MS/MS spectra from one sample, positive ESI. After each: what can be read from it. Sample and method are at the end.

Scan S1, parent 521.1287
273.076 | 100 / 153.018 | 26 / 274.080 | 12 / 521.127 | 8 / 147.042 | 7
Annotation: Composition C24H25O13+; not identified further. Retention time: 3.1 min.
Peaks: m/z 153.018 C7H5O4+; m/z 273.076 C15H13O5+; m/z 521.127 precursor

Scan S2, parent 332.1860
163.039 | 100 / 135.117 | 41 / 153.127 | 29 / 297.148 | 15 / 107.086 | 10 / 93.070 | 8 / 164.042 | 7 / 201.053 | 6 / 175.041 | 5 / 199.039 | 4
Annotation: C19H26NO4+; most likely C19H22O4 as [M+NH4]+. No structure assigned. Retention time: 6.1 min.
Peaks: m/z 93.070 C7H9+; m/z 107.086 C8H11+; m/z 135.117 C10H15+ loss of C9H11NO4; m/z 153.127 C10H17O+ loss of C9H9NO3; m/z 163.039 C9H7O3+ loss of C10H19NO; m/z 297.148 C19H21O3+ loss of H2O + NH3
Possible structures for C19H22O4 [M+NH4]+ (probability): CC(=CCOc1ccc2ccc(=O)oc2c1)CCC1OC1(C)C (0.10); C=C(C)C(O)CCC(C)=CCOc1ccc2ccc(=O)oc2c1 (0.03); something else (0.87)

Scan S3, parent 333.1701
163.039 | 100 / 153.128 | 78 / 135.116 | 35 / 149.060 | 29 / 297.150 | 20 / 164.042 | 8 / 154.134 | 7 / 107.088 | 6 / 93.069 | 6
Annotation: Composition C19H25O5+; not identified further. Another ion of the same compound would help confirm this. Retention time: 4.4 min.
Peaks: m/z 149.060 C9H9O2+ loss of C10H16O3; m/z 153.128 C10H17O+ loss of C9H8O4; m/z 163.039 C9H7O3+ loss of C10H18O2

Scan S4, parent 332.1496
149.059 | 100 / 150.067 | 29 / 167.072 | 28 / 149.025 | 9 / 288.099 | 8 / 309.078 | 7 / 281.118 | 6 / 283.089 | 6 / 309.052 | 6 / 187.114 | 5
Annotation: Composition C18H22NO5+; not identified further. Retention time: 4.0 min.
Peaks: m/z 149.059 C9H9O2+ loss of C9H13NO3; m/z 150.067 C9H10O2+•; m/z 167.072 C12H9N+•
Possible structures for C18H18O5 [M+NH4]+ (probability): Diethylene glycol dibenzoate, O=C(OCCOCCOC(=O)c1ccccc1)c1ccccc1 (0.30); something else (0.70)

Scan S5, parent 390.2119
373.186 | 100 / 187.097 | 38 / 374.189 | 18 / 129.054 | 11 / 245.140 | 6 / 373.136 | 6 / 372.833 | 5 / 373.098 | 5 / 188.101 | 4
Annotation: C18H32NO8+; most likely C18H28O8 as [M+NH4]+. No structure assigned. Retention time: 5.2 min.
Peaks: m/z 129.054 C6H9O3+; m/z 187.097 C9H15O4+; m/z 373.186 C18H29O8+ loss of NH3
Possible structures for C18H28O8 [M+NH4]+ (probability): O=C1CCCCC(=O)OCCCOC(=O)CCCCC(=O)OCCCO1 (in silico) (0.09); CC1COC(=O)CCCCC(=O)OC(C)COC(=O)CCCCC(=O)O1 (in silico) (0.05); CC1COC(=O)CCCCC(=O)OCC(C)OC(=O)CCCCC(=O)O1 (in silico) (0.03); something else (0.83)

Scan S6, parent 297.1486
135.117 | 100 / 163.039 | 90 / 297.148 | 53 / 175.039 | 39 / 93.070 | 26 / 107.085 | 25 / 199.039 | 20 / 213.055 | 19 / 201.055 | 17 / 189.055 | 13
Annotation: Composition C19H21O3+; not identified further. Retention time: 6.1 min.
Peaks: m/z 93.070 C7H9+; m/z 107.085 C8H11+ loss of C11H10O3; m/z 135.117 C10H15+ loss of C9H6O3; m/z 163.039 C9H7O3+ loss of C10H14; m/z 175.039 C10H7O3+ loss of C9H14; m/z 189.055 C11H9O3+ loss of C8H12; m/z 199.039 C12H7O3+ loss of C7H14; m/z 201.055 C12H9O3+ loss of C7H12; m/z 213.055 C13H9O3+ loss of C6H12; m/z 297.148 precursor

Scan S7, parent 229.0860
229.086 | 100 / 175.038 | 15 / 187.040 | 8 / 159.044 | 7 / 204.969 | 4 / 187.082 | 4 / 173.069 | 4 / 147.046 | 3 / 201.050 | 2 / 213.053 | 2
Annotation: Composition C14H13O3+; not identified further. Class: Coumarins and derivatives. Retention time: 3.2 min.
Peaks: m/z 159.044 C10H7O2+ loss of C4H6O; m/z 175.038 C10H7O3+ loss of C4H6; m/z 187.040 C11H7O3+ loss of C3H6; m/z 229.086 precursor
Possible structures (probability): Marmesin, CC(C)(O)C1Cc2cc3ccc(=O)oc3cc2O1 as [M+H-H2O]+ (0.26); CC1(C)Oc2ccc3ccc(=O)oc3c2CC1O as [M+H-H2O]+ (0.09); angenomalin, C=C(C)C1Cc2c(ccc3ccc(=O)oc23)O1 as [M+H]+ (0.08); 2-prop-1-en-2-yl-2,3-dihydrofuro[2,3-g]chromen-6-one, C=C(C)C1Cc2cc3oc(=O)ccc3cc2O1 as [M+H]+ (0.07); something else (0.50)

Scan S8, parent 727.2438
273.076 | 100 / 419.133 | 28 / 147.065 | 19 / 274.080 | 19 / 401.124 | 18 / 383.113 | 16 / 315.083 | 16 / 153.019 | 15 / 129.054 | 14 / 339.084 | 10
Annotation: C33H43O18+; most likely C33H42O18 as [M+H]+. No structure assigned. Class: Flavonoids. Retention time: 2.7 min.
Peaks: m/z 129.054 C6H9O3+; m/z 147.065 C6H11O4+; m/z 273.076 C15H13O5+; m/z 383.113 C21H19O7+; m/z 401.124 C21H21O8+; m/z 419.133 C21H23O9+
Possible structures for C33H42O18 [M+H]+ (probability): Naringin 6''-rhamnoside, CC1OC(OCC2OC(Oc3cc(O)c4c(c3)OC(c3ccc(O)cc3)CC4=O)C(OC3OC(C)C(O)C(O)C3O)C(O)C2O)C(O)C(O)C1O (0.16); CC1OC(OC2C(OC3C(Oc4cc(O)c5c(c4)OC(c4ccc(O)cc4)CC5=O)OC(CO)C(O)C3O)OC(C)C(O)C2O)C(O)C(O)C1O (in silico) (0.04); something else (0.80)

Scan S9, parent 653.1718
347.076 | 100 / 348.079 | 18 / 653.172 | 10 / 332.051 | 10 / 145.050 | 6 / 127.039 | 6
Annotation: Composition C29H33O17+; not identified further. Retention time: 3.0 min.
Peaks: m/z 127.039 C6H7O3+; m/z 145.050 C6H9O4+; m/z 347.076 C17H15O8+; m/z 653.172 precursor

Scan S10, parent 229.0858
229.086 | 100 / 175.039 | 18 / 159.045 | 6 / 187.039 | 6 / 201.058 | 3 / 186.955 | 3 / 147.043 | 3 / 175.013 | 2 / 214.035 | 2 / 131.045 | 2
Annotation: Composition C14H13O3+; not identified further. Retention time: 5.0 min.
Peaks: m/z 147.043 C9H7O2+ loss of C5H6O; m/z 159.045 C10H7O2+ loss of C4H6O; m/z 175.039 C10H7O3+ loss of C4H6; m/z 187.039 C11H7O3+ loss of C3H6; m/z 229.086 precursor
Possible structures (probability): Marmesin, CC(C)(O)C1Cc2cc3ccc(=O)oc3cc2O1 as [M+H-H2O]+ (0.26); CC1(C)Oc2ccc3ccc(=O)oc3c2CC1O as [M+H-H2O]+ (0.09); Aegelinol, CC1(C)Oc2cc3oc(=O)ccc3cc2CC1O as [M+H-H2O]+ (0.04); angenomalin, C=C(C)C1Cc2c(ccc3ccc(=O)oc23)O1 as [M+H]+ (0.04); 2-prop-1-en-2-yl-2,3-dihydrofuro[2,3-g]chromen-6-one, C=C(C)C1Cc2cc3oc(=O)ccc3cc2O1 as [M+H]+ (0.04); something else (0.53)

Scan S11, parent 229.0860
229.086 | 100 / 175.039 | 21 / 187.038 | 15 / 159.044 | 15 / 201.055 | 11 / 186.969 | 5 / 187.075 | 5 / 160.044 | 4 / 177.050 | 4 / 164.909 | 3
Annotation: Composition C14H13O3+; not identified further. Retention time: 5.5 min.
Peaks: m/z 159.044 C10H7O2+ loss of C4H6O; m/z 175.039 C10H7O3+ loss of C4H6; m/z 187.038 C11H7O3+ loss of C3H6; m/z 187.075 C12H11O2+ loss of C2H2O; m/z 201.055 C12H9O3+ loss of C2H4; m/z 229.086 precursor
Possible structures for C14H12O3 [M+H]+ (probability): O=c1c2c(oc3ccccc13)OC1CCC2C1 (0.10); 2,3-dimethyl-2H-pyrano[3,2-c]chromen-5-one, CC1=Cc2c(c3ccccc3oc2=O)OC1C (0.05); 2,2-dimethylpyrano[3,2-c]chromen-5-one, CC1(C)C=Cc2c(c3ccccc3oc2=O)O1 (0.03); something else (0.82)

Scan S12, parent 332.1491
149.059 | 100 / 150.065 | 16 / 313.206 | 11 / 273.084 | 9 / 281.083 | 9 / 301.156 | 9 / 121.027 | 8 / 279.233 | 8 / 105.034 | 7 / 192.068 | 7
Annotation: Composition C18H22NO5+; not identified further. Retention time: 5.4 min.
Peaks: m/z 105.034 C7H5O+; m/z 121.027 C7H5O2+; m/z 149.059 C9H9O2+ loss of C9H13NO3

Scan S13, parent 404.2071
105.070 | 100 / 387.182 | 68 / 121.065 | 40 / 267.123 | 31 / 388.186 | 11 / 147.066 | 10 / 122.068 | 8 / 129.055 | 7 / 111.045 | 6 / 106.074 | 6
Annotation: C22H30NO6+; most likely C22H26O6 as [M+NH4]+. No structure assigned. Retention time: 5.3 min.
Peaks: m/z 105.070 C8H9+; m/z 111.045 C6H7O2+; m/z 121.065 C8H9O+; m/z 129.055 C6H9O3+; m/z 267.123 C14H19O5+ loss of C8H11NO
Possible structures for C22H26O6 [M+NH4]+ (probability): Cc1ccc(C2OC3COC(c4ccc(C)cc4)OC3C(C(O)CO)O2)cc1 (0.47); Cc1cccc(C2OC3COC(c4cccc(C)c4)OC3C(C(O)CO)O2)c1 (0.06); Cc1ccccc1C1OC2COC(c3ccccc3C)OC2C(C(O)CO)O1 (0.05); Cc1ccc(C2OCC(C3OC(c4ccc(C)cc4)OC3C(O)CO)O2)cc1 (0.04); something else (0.38)

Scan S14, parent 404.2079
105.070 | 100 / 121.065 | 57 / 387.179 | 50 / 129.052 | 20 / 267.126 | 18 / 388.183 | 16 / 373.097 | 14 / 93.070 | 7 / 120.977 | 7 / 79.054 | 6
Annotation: C22H30NO6+; most likely C22H26O6 as [M+NH4]+. No structure assigned. Retention time: 5.3 min.
Peaks: m/z 79.054 C6H7+; m/z 93.070 C7H9+; m/z 105.070 C8H9+; m/z 120.977 C2HO6+; m/z 121.065 C8H9O+; m/z 267.126 C17H17NO2+•; m/z 387.179 C22H27O6+ loss of NH3
Possible structures for C22H26O6 [M+NH4]+ (probability): Cc1ccc(C2OC3COC(c4ccc(C)cc4)OC3C(C(O)CO)O2)cc1 (0.47); CC1(c2ccccc2)OC2COC(C)(c3ccccc3)OC2C(C(O)CO)O1 (0.05); Cc1ccc(C2OCC(C3OC(c4ccc(C)cc4)OC3C(O)CO)O2)cc1 (0.05); Cc1ccc(C2OCC(C(O)C(O)C3COC(c4ccc(C)cc4)O3)O2)cc1 (0.04); Cc1ccccc1C1OC2COC(c3ccccc3C)OC2C(C(O)CO)O1 (0.03); something else (0.36)

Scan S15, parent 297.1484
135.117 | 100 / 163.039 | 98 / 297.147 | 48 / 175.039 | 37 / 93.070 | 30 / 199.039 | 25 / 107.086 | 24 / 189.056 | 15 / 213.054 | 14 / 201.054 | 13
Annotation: Composition C19H21O3+; not identified further. Retention time: 6.1 min.
Peaks: m/z 93.070 C7H9+; m/z 107.086 C8H11+ loss of C11H10O3; m/z 135.117 C10H15+ loss of C9H6O3; m/z 163.039 C9H7O3+ loss of C10H14; m/z 175.039 C10H7O3+ loss of C9H14; m/z 199.039 C12H7O3+ loss of C7H14; m/z 201.054 C12H9O3+ loss of C7H12; m/z 213.054 C13H9O3+ loss of C6H12; m/z 297.147 precursor

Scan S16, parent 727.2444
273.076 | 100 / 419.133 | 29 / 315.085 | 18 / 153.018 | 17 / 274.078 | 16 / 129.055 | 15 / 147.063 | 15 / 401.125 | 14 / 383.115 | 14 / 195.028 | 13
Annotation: C33H43O18+; most likely C33H42O18 as [M+H]+. No structure assigned. Retention time: 2.7 min.
Peaks: m/z 129.055 C6H9O3+; m/z 153.018 C7H5O4+; m/z 195.028 C9H7O5+; m/z 273.076 C15H13O5+; m/z 315.085 C17H15O6+; m/z 419.133 C21H23O9+
Possible structures for C33H42O18 [M+H]+ (probability): Naringin 6''-rhamnoside, CC1OC(OCC2OC(Oc3cc(O)c4c(c3)OC(c3ccc(O)cc3)CC4=O)C(OC3OC(C)C(O)C(O)C3O)C(O)C2O)C(O)C(O)C1O (0.16); CC1OC(OC2C(OC3C(Oc4cc(O)c5c(c4)OC(c4ccc(O)cc4)CC5=O)OC(CO)C(O)C3O)OC(C)C(O)C2O)C(O)C(O)C1O (in silico) (0.04); something else (0.80)

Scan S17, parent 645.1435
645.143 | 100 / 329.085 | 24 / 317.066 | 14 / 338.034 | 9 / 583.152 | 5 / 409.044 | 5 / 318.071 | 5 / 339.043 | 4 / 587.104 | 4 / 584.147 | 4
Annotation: Composition C28H30NaO16+; not identified further. Retention time: 3.0 min.
Peaks: m/z 317.066 C16H13O7+; m/z 329.085 C12H18NaO9+; m/z 645.143 precursor

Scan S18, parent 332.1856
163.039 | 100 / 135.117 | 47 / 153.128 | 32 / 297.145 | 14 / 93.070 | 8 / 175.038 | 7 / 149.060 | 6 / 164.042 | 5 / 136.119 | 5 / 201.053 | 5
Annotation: C19H26NO4+; most likely C19H22O4 as [M+NH4]+. No structure assigned. Retention time: 6.2 min.
Peaks: m/z 93.070 C7H9+; m/z 135.117 C10H15+ loss of C9H11NO4; m/z 149.060 C9H9O2+ loss of C10H17NO2; m/z 153.128 C10H17O+ loss of C9H9NO3; m/z 163.039 C9H7O3+ loss of C10H19NO; m/z 175.038 C10H7O3+ loss of C9H19NO
Possible structures for C19H22O4 [M+NH4]+ (probability): CC(=CCOc1ccc2ccc(=O)oc2c1)CCC1OC1(C)C (0.10); C=C(C)C(O)CCC(C)=CCOc1ccc2ccc(=O)oc2c1 (0.03); something else (0.87)

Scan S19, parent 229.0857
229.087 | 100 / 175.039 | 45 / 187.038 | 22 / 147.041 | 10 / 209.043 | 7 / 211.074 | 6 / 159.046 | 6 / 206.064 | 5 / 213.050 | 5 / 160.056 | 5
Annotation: Composition C14H13O3+; not identified further. Class: Coumarins and derivatives. Retention time: 4.4 min.
Peaks: m/z 175.039 C10H7O3+ loss of C4H6; m/z 187.038 C11H7O3+ loss of C3H6; m/z 211.074 C14H11O2+ loss of H2O; m/z 229.087 precursor
Possible structures (probability): Marmesin, CC(C)(O)C1Cc2cc3ccc(=O)oc3cc2O1 as [M+H-H2O]+ (0.16); 2,2-dimethylpyrano[3,2-c]chromen-5-one, CC1(C)C=Cc2c(c3ccccc3oc2=O)O1 as [M+H]+ (0.06); CC1(C)Oc2ccc3ccc(=O)oc3c2CC1O as [M+H-H2O]+ (0.05); angenomalin, C=C(C)C1Cc2c(ccc3ccc(=O)oc23)O1 as [M+H]+ (0.04); something else (0.69)

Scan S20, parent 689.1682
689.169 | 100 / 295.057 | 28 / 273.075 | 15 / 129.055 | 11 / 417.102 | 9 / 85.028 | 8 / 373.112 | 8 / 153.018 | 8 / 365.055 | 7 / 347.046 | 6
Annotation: C30H34NaO17+; most likely C30H34O17 as [M+Na]+. No structure assigned. Retention time: 3.1 min.
Peaks: m/z 85.028 C4H5O2+; m/z 129.055 C6H9O3+; m/z 153.018 C7H5O4+; m/z 273.075 C15H13O5+; m/z 295.057 C15H12NaO5+; m/z 365.055 C9H17O15+; m/z 373.112 C16H21O10+; m/z 417.102 C17H21O12+; m/z 689.169 precursor
Possible structures for C30H34O17 [M+Na]+ (probability): 6''-O-Malonylnaringin, CC1OC(OC2C(Oc3cc(O)c4c(c3)OC(c3ccc(O)cc3)CC4=O)OC(COC(=O)CC(=O)O)C(O)C2O)C(O)C(O)C1O (0.44); something else (0.56)

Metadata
Organism or sample type: Citrus sinensis
Mass spectrometer: maXis 4G
Preparation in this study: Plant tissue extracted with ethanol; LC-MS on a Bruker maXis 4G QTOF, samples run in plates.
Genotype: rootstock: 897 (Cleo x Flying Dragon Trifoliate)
Strain: Ruby Red
Material: Budwood
Health: Sick
Hlb disease rating: 4
Data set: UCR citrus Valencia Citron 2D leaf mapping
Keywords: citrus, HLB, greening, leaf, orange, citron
